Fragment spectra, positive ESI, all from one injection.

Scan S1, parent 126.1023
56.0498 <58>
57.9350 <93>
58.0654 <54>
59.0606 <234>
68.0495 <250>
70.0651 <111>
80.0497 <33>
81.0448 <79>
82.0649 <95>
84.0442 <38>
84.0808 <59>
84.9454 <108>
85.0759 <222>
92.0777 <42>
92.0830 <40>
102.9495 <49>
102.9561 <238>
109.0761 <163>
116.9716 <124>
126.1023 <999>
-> Composition C6H12N3+; not identified further. tR 14.1 min.
Peaks:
  126.1023 precursor
  109.0761 C6H9N2+ loss of NH3
  85.0759 C4H9N2+ loss of C2H3N
  84.0808 C5H10N+ loss of CH2N2
  82.0649 C5H8N+ loss of CH4N2
  81.0448 C4H5N2+ loss of C2H7N
  80.0497 C5H6N+ loss of CH6N2
  70.0651 C4H8N+ loss of C2H4N2
  68.0495 C4H6N+ loss of C2H6N2
  59.0606 C2H7N2+ loss of C4H5N
  58.0654 C3H8N+ loss of C3H4N2
  56.0498 C3H6N+ loss of C3H6N2

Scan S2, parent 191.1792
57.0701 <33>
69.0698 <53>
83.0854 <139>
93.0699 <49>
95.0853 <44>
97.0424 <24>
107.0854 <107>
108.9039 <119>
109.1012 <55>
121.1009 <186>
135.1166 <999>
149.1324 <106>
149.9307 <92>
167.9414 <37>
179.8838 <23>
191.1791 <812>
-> Composition C14H23+; not identified further. tR 14.1 min.
Candidates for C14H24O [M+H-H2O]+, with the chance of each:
  CC(C)=CC1(O)C2(C)CCC(C2)C1(C)C, p=0.08
  2-methyl-4-(2,6,6-trimethylcyclohexen-1-yl)but-3-en-2-ol, CC1=C(C=CC(C)(C)O)C(C)(C)CCC1, p=0.04
  1,2,3,3,5,6-hexamethylbicyclo[2.2.2]oct-5-en-2-ol, CC1=C(C)C2(C)CCC1C(C)(C)C2(C)O, p=0.03
  none of these, p=0.85
Peaks:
  191.1791 precursor
  149.1324 C11H17+ loss of C3H6
  135.1166 C10H15+ loss of C4H8
  121.1009 C9H13+ loss of C5H10
  109.1012 C8H13+ loss of C6H10
  107.0854 C8H11+ loss of C6H12
  95.0853 C7H11+ loss of C7H12
  93.0699 C7H9+ loss of C7H14
  83.0854 C6H11+
  69.0698 C5H9+

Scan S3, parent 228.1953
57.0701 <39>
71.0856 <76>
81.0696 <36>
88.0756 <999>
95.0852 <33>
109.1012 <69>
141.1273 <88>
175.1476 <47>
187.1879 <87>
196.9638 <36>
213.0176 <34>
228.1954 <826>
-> Likely formula C13H25NO2 ([M+H]+, ion C13H26NO2+). tR 14.2 min.
Candidates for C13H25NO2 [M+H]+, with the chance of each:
  4-Nonanoylmorpholine, CCCCCCCCC(=O)N1CCOCC1, p=0.39
  none of these, p=0.61
Peaks:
  228.1954 precursor
  175.1476 C13H19+ loss of 2 H2O + NH3
  141.1273 C9H17O+ loss of C4H9NO
  109.1012 C8H13+
  88.0756 C4H10NO+
  71.0856 C5H11+

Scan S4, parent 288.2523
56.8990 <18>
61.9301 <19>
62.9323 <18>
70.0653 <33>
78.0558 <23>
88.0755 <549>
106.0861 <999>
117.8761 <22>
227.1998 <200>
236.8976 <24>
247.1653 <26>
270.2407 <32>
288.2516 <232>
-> Lauryl diethanolamide, C16H33NO3, [M+H]+, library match (level 2). SMILES CCCCCCCCCCCC(=O)N(CCO)CCO Chain, branch and double-bond positions are not determined. Class: Fatty Acyls. tR 14.2 min.
Peaks:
  288.2516 precursor
  227.1998 C14H27O2+ loss of C2H7NO
  106.0861 C4H12NO2+
  88.0755 C4H10NO+
  70.0653 C4H8N+

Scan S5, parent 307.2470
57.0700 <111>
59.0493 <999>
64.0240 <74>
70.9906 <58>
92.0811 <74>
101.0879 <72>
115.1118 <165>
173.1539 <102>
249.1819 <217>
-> Likely formula C16H34O5 ([M+H]+, ion C16H35O5+). Class: Organooxygen compounds. tR 14.2 min.
Candidates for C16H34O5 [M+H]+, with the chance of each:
  CCCCOCC(C)OCC(C)OCC(C)OCC(C)O, p=0.30
  3-[3-[3-(3-butoxypropoxy)propoxy]propoxy]propan-1-ol, CCCCOCCCOCCCOCCCOCCCO, p=0.24
  2-[2-[2-(2-butoxypropoxy)propoxy]propoxy]propan-1-ol, CCCCOC(C)COC(C)COC(C)COC(C)CO, p=0.05
  none of these, p=0.41
Peaks:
  173.1539 C10H21O2+
  115.1118 C7H15O+
  59.0493 C3H7O+
  57.0700 C4H9+

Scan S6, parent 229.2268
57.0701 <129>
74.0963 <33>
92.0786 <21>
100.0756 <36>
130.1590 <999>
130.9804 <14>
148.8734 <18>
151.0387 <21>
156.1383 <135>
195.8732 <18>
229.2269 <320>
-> Likely formula C13H28N2O ([M+H]+, ion C13H29N2O+). tR 14.3 min.
Candidates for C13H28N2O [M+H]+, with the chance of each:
  1,1,3-tributylurea, CCCCNC(=O)N(CCCC)CCCC, p=0.28
  none of these, p=0.72
Peaks:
  229.2269 precursor
  156.1383 C9H18NO+ loss of C4H11N
  130.1590 C8H20N+ loss of C5H9NO
  57.0701 C4H9+

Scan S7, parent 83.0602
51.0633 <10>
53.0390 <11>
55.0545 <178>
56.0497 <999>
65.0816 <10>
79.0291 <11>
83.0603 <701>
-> Likely formula C4H6N2 ([M+H]+, ion C4H7N2+). tR 14.3 min.
Candidates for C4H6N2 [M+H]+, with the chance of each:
  Fomepizole, Cc1cn[nH]c1, p=0.19
  4-methylimidazole, Cc1cnc[nH]1, p=0.05
  N-methylpyrazole, Cn1cccn1, p=0.04
  5-methyl-1H-pyrazole, Cc1ccn[nH]1, p=0.03
  1-Methylimidazole, Cn1ccnc1, p=0.03
  none of these, p=0.66
Peaks:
  83.0603 precursor
  56.0497 C3H6N+ loss of HCN

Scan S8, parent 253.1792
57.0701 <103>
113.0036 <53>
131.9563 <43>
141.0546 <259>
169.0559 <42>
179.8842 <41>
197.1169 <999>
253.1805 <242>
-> Likely formula C15H24O3 ([M+H]+, ion C15H25O3+). tR 14.4 min.
Peaks:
  253.1805 precursor
  197.1169 C11H17O3+ loss of C4H8
  141.0546 C7H9O3+
  57.0701 C4H9+

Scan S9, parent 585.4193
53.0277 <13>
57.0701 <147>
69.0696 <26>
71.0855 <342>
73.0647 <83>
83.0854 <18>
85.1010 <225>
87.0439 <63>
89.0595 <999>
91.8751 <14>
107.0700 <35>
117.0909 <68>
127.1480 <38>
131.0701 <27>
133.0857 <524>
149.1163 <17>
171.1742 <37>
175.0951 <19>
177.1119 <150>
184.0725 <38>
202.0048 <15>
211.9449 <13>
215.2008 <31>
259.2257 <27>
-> Composition C29H61O11+; not identified further. Class: Organooxygen compounds. tR 14.5 min.
Peaks:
  177.1119 C8H17O4+
  133.0857 C6H13O3+
  117.0909 C6H13O2+
  89.0595 C4H9O2+
  87.0439 C4H7O2+
  85.1010 C6H13+
  73.0647 C4H9O+
  71.0855 C5H11+
  57.0701 C4H9+

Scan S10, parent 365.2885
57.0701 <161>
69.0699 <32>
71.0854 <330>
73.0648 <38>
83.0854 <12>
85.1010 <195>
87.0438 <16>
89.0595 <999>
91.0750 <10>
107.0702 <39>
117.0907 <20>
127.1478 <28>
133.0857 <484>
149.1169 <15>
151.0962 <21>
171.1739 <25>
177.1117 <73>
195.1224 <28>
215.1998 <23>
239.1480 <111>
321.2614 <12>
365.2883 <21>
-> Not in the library, but it fragments like Laureth-5 (CCCCCCCCCCCCOCCOCCOCCOCCOCCO) offset by -42.0470 = -C3H6. So [M+H]+ of C19H40O6. Probably C3H6 fewer (shorter chain); the site is not known. The formula is firmer than the structure. tR 14.5 min.
Peaks:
  365.2883 precursor
  239.1480 C10H23O6+
  195.1224 C8H19O5+
  177.1117 C8H17O4+
  151.0962 C6H15O4+
  133.0857 C6H13O3+
  127.1478 C9H19+
  117.0907 C6H13O2+
  89.0595 C4H9O2+
  87.0438 C4H7O2+
  85.1010 C6H13+
  83.0854 C6H11+
  73.0648 C4H9O+
  71.0854 C5H11+
  69.0699 C5H9+
  57.0701 C4H9+

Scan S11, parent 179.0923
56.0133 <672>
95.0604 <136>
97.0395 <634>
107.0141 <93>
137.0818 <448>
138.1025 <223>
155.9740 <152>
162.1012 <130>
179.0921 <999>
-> Composition C8H11N4O+; not identified further. tR 14.6 min.
Peaks:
  179.0921 precursor
  137.0818 C6H9N4+ loss of C2H2O
  97.0395 C4H5N2O+ loss of C4H6N2
  95.0604 C5H7N2+ loss of C3H4N2O
  56.0133 C2H2NO+

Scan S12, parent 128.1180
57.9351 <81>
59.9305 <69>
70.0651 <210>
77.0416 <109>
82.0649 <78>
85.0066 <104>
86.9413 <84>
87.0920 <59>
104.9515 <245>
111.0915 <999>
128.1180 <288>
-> Composition C6H14N3+; not identified further. tR 14.7 min.
Peaks:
  128.1180 precursor
  111.0915 C6H11N2+ loss of NH3
  87.0920 C4H11N2+ loss of C2H3N
  82.0649 C5H8N+ loss of CH6N2
  70.0651 C4H8N+ loss of C2H6N2

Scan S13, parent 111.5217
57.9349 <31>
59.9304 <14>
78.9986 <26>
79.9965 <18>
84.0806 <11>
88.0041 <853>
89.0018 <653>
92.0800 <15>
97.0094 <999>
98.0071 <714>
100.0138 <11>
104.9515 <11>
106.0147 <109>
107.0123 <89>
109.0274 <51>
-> Unassigned. tR 14.8 min.

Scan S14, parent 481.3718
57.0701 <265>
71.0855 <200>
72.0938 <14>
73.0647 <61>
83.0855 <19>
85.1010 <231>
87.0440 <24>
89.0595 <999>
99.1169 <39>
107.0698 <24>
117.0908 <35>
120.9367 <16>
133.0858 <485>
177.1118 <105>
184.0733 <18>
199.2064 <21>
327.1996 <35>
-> Likely formula C25H52O8 ([M+H]+, ion C25H53O8+). Class: Organooxygen compounds. tR 15.2 min.
Candidates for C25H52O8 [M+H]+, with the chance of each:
  CCCCCCCCCCCOCCOCCOCCOCCOCCOCCOCCO, p=0.30
  none of these, p=0.70
Peaks:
  177.1118 C8H17O4+
  133.0858 C6H13O3+
  89.0595 C4H9O2+
  85.1010 C6H13+
  73.0647 C4H9O+
  71.0855 C5H11+
  57.0701 C4H9+

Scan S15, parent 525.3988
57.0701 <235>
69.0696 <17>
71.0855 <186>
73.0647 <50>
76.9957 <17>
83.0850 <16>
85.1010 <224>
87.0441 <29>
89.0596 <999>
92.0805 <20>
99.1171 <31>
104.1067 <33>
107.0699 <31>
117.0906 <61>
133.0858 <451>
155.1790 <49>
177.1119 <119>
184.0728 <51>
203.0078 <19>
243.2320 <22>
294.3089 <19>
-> Composition C27H57O9+; not identified further. Class: Organooxygen compounds. tR 15.2 min.
Peaks:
  177.1119 C8H17O4+
  155.1790 C11H23+
  133.0858 C6H13O3+
  117.0906 C6H13O2+
  89.0596 C4H9O2+
  85.1010 C6H13+
  73.0647 C4H9O+
  71.0855 C5H11+
  57.0701 C4H9+

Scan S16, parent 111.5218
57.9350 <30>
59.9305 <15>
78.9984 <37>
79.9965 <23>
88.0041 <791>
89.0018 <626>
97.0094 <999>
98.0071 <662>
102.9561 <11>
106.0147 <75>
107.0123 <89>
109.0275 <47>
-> Unassigned. tR 15.2 min.

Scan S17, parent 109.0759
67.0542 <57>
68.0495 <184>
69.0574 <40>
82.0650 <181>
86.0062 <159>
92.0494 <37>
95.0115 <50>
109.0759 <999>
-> Composition C6H9N2+; not identified further. Class: Diazines. tR 15.5 min.
Peaks:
  109.0759 precursor
  92.0494 C6H6N+ loss of NH3
  82.0650 C5H8N+ loss of HCN
  68.0495 C4H6N+ loss of C2H3N
  67.0542 C5H7+ loss of CH2N2

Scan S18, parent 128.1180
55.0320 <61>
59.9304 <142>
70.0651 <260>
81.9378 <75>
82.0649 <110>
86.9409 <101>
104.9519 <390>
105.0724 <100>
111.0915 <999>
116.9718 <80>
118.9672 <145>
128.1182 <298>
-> Composition C6H14N3+; not identified further. tR 15.6 min.
Peaks:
  128.1182 precursor
  111.0915 C6H11N2+ loss of NH3
  82.0649 C5H8N+ loss of CH6N2
  70.0651 C4H8N+ loss of C2H6N2

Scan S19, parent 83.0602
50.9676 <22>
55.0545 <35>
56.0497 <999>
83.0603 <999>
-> Likely formula C4H6N2 ([M+H]+, ion C4H7N2+). Class: Azoles. tR 16.7 min.
Candidates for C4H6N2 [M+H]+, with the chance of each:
  Fomepizole, Cc1cn[nH]c1, p=0.42
  1-Methylimidazole, Cn1ccnc1, p=0.08
  4-methylimidazole, Cc1cnc[nH]1, p=0.06
  none of these, p=0.44
Peaks:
  83.0603 precursor
  56.0497 C3H6N+ loss of HCN

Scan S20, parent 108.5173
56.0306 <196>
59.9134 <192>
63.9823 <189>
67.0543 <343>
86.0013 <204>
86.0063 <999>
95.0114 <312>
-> Unassigned. tR 17.3 min.

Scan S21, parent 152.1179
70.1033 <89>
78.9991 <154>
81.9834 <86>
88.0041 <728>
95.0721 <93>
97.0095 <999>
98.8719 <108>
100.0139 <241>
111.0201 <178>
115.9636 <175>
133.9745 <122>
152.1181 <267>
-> No confident match or formula. tR 17.5 min.

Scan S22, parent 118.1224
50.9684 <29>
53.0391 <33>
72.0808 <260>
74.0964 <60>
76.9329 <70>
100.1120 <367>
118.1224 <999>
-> N,N-Diethylethanolamine, CCN(CC)CCO or a close isomer (C6H15NO, [M+H]+). Class: Organonitrogen compounds. tR 17.6 min.
Candidates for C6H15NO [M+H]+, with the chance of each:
  N,N-Diethylethanolamine, CCN(CC)CCO, p=0.44
  none of these, p=0.56
Peaks:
  118.1224 precursor
  100.1120 C6H14N+ loss of H2O
  74.0964 C4H12N+ loss of C2H4O
  72.0808 C4H10N+ loss of C2H6O
  53.0391 C4H5+ loss of C2H11NO

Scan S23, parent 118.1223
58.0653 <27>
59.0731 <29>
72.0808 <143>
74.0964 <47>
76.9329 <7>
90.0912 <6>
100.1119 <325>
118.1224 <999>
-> N,N-Diethylethanolamine, CCN(CC)CCO or a close isomer (C6H15NO, [M+H]+). Class: Organonitrogen compounds. tR 18.0 min.
Candidates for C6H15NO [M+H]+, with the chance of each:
  N,N-Diethylethanolamine, CCN(CC)CCO, p=0.45
  none of these, p=0.55
Peaks:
  118.1224 precursor
  100.1119 C6H14N+ loss of H2O
  74.0964 C4H12N+ loss of C2H4O
  72.0808 C4H10N+ loss of C2H6O
  58.0653 C3H8N+ loss of C3H8O

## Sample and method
Species: Homo sapiens
Method: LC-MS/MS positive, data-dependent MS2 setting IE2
Material: saliva
Project: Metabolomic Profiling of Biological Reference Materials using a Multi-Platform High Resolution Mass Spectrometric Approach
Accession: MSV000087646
